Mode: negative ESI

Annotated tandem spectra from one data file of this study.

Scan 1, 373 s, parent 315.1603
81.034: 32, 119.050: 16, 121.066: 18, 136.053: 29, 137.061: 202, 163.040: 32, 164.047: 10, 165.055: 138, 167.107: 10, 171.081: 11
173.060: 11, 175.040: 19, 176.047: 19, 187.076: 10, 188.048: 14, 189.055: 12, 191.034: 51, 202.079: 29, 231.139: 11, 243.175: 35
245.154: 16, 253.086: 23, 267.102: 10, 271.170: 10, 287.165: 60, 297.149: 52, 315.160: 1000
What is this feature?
6-[(3E,5E,7S)-5,7-dimethyl-2-oxonona-3,5-dienyl]-2,4-dihydroxy-3-methylbenzaldehyde, C19H24O4, [M-H]-, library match (level 2). SMILES CCC(C)C=C(C)C=CC(=O)Cc1cc(O)c(C)c(O)c1C=O Isomers are not excluded.
Assigned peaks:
81.034 C5H5O-
119.050 C8H7O-
121.066 C8H9O-
136.053 C8H8O2-•
137.061 C8H9O2-
163.040 C9H7O3- from *Cc1cc(O)c(C)c(O)c1C=O
165.055 C9H9O3- from *Cc1cc(O)c(C)c(O)c1C=O
167.107 C10H15O2-
171.081 C12H11O-
173.060 C11H9O2-
175.040 C10H7O3-
187.076 C12H11O2-
189.055 C11H9O3-
191.034 C10H7O4- from *C(=O)Cc1cc(O)c(C)c(O)c1C=O
231.139 C15H19O2- (loss of C4H4O2)
243.175 C17H23O- (loss of C2O3)
245.154 C16H21O2- (loss of C3H2O2)
253.086 C16H13O3- (loss of C3H10O)
267.102 C17H15O3- (loss of C2H8O)
271.170 C18H23O2- (loss of CO2)
287.165 C18H23O3- (loss of CO)
315.160 C19H23O4- (precursor)

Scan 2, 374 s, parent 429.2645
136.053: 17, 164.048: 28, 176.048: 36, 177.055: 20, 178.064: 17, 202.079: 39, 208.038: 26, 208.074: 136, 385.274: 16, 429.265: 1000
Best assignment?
Ion C26H37O5-, likely [M-H]- of C26H38O5; structure open.
Assigned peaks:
136.053 C8H8O2-•
164.048 C9H8O3-•
176.048 C10H8O3-•
177.055 C10H9O3-
178.064 C10H10O3-•
208.038 C10H8O5-•
208.074 C11H12O4-•
385.274 C25H37O3- (loss of CO2)
429.265 C26H37O5- (precursor)
Possible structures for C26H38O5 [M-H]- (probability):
COC(=O)C1=C(C)C(C)(CC=C(C)CCC=C(C)CCC2OC2(C)C)C(=O)C(C)=C1O, p=0.25
C=C1CCC(O)C(C)(C)C1CCC(C)=CCC1(C)C(=O)C(C)=C(O)C(C(=O)OC)=C1C, p=0.23
Simplicissin, COC(=O)C1=C(C)C2(C)CC3(OC2=C(C)C1=O)C(C)CCC1C(C)(C)C(O)CCC13C, p=0.05
COC(=O)C1=C(O)C(C)(CC=C(C)CCC=C(C)CCC2OC2(C)C)C(=O)C(C)=C1C, p=0.04
something else, p=0.43

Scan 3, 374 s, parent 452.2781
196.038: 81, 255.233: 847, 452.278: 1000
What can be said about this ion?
[M-H]- of LPE 16:0, C21H44NO7P (rule-based lipid annotation).
Assigned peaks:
196.038 C5H11NO5P-
255.233 C16H31O2-
452.278 C21H43NO7P- (precursor)

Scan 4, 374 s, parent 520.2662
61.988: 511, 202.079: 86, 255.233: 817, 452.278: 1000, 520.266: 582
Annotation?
The ion is C22H44NNaO9P-. Another ion of the same compound would help confirm this.
Assigned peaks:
255.233 C16H31O2-
452.278 C21H43NO7P- (loss of CHNaO2)
520.266 C22H44NNaO9P- (precursor)

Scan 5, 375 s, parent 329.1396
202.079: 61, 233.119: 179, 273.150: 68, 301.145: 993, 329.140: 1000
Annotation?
Ion C19H21O5-, likely [M-H]- of C19H22O5; structure open.
Assigned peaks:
233.119 C14H17O3- (loss of C5H4O2)
273.150 C17H21O3- (loss of C2O2)
301.145 C18H21O4- (loss of CO)
329.140 C19H21O5- (precursor)
Possible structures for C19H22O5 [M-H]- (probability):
CC12CC3C(CC1Cc1c(O)c(C=O)c(O)c(C=O)c1O2)C3(C)C, p=0.28
CC1(C)C2CC3Cc4c(O)c(C=O)c(O)c(C=O)c4OC3(C)C1C2, p=0.08
CC1(C)C2CCC3(CCc4c(O)c(C=O)c(O)c(C=O)c4O3)C1C2, p=0.05
something else, p=0.59

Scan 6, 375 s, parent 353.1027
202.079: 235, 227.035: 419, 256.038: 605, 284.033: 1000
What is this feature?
Ion C20H17O6-, likely [M-H]- of C20H18O6; structure open.
Assigned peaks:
227.035 C13H7O4-
256.038 C14H8O5-•
284.033 C15H8O6-•

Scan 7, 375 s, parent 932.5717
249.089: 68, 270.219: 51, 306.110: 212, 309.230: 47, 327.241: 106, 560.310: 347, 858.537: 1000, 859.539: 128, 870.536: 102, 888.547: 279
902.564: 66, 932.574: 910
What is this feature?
The ion is C47H78N7O12-.
Assigned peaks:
270.219 C14H28N3O2-
309.230 C16H29N4O2-
327.241 C16H31N4O3-
560.310 C28H42N5O7-
870.536 C45H72N7O10- (loss of C2H6O2)
932.574 C47H78N7O12- (precursor)

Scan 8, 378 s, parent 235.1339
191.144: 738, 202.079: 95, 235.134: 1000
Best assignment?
Ion C14H19O3-, likely [M-H]- of C14H20O3; structure open.
Assigned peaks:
191.144 C13H19O- (loss of CO2)
235.134 C14H19O3- (precursor)

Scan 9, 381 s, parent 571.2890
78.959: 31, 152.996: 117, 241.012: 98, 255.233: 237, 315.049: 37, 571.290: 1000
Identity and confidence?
LPI 16:0, C25H49O12P, [M-H]-; lysophosphatidylinositol by its class-specific fragments.
Assigned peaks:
78.959 O3P-
152.996 C3H6O5P-
241.012 C6H10O8P-
255.233 C16H31O2-
315.049 C9H16O10P-
571.290 C25H48O12P- (precursor)

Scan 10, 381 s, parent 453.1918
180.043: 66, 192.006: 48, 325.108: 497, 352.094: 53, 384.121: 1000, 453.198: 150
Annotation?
Tentative composition C26H29O7-.
Assigned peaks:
325.108 C19H17O5-
384.121 C21H20O7-•

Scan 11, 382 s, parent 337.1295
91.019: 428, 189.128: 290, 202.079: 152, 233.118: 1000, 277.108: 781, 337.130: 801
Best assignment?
The ion is C17H21O7-.
Assigned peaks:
189.128 C13H17O-
233.118 C14H17O3-
277.108 C15H17O5- (loss of C2H4O2)
337.130 C17H21O7- (precursor)

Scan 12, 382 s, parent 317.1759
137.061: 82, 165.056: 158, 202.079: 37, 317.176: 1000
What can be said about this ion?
Ion C19H25O4-, likely [M-H]- of C19H26O4; structure open.
Assigned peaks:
137.061 C8H9O2-
165.056 C9H9O3-
317.176 C19H25O4- (precursor)

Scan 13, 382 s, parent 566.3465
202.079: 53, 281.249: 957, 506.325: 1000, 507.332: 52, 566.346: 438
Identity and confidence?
[M+HCOO]- of LPC 18:1, C26H52NO7P (rule-based lipid annotation).
Assigned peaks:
281.249 C18H33O2-
506.325 C25H49NO7P- (loss of C2H4O2)
566.346 C27H53NO9P- (precursor)

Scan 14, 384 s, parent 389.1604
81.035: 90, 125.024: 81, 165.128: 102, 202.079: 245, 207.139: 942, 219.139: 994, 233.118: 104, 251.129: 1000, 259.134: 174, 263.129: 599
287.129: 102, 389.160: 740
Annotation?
Level 4: C21H26O7 | [M-H]-.
Assigned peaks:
81.035 C5H5O-
125.024 C6H5O3-
165.128 C11H17O-
207.139 C13H19O2-
219.139 C14H19O2-
233.118 C14H17O3-
251.129 C14H19O4-
259.134 C16H19O3-
263.129 C15H19O4-
287.129 C17H19O4-
389.160 C21H25O7- (precursor)

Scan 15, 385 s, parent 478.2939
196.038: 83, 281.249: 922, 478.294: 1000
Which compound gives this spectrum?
Fragments are those of a lysophosphatidylethanolamine. Mass fits LPE 18:1, C23H46NO7P, as [M-H]-.
Assigned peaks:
196.038 C5H11NO5P-
281.249 C18H33O2-
478.294 C23H45NO7P- (precursor)

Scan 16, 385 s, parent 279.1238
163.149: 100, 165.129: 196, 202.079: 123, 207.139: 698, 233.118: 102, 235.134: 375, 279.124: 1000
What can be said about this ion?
The ion is C15H19O5-.
Assigned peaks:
163.149 C12H19-
165.129 C11H17O-
207.139 C13H19O2- (loss of C2O3)
233.118 C14H17O3- (loss of CH2O2)
235.134 C14H19O3- (loss of CO2)
279.124 C15H19O5- (precursor)

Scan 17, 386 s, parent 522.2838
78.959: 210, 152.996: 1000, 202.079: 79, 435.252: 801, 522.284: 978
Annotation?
Lipid LPS 18:1 (C24H46NO9P, [M-H]-); chains and positions are not fixed.
Assigned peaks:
78.959 O3P-
152.996 C3H6O5P-
435.252 C21H40O7P- (loss of C3H5NO2)
522.284 C24H45NO9P- (precursor)

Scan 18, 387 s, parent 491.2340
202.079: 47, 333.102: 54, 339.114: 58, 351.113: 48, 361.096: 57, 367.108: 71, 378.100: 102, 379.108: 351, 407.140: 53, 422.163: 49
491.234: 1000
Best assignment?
Ion C32H31N2O3-, likely [M-H]- of C32H32N2O3; structure open.
Assigned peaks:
339.114 C22H15N2O2-
367.108 C23H15N2O3-
378.100 C24H14N2O3-•
379.108 C24H15N2O3-
407.140 C26H19N2O3- (loss of C6H12)
422.163 C27H22N2O3-•
491.234 C32H31N2O3- (precursor)
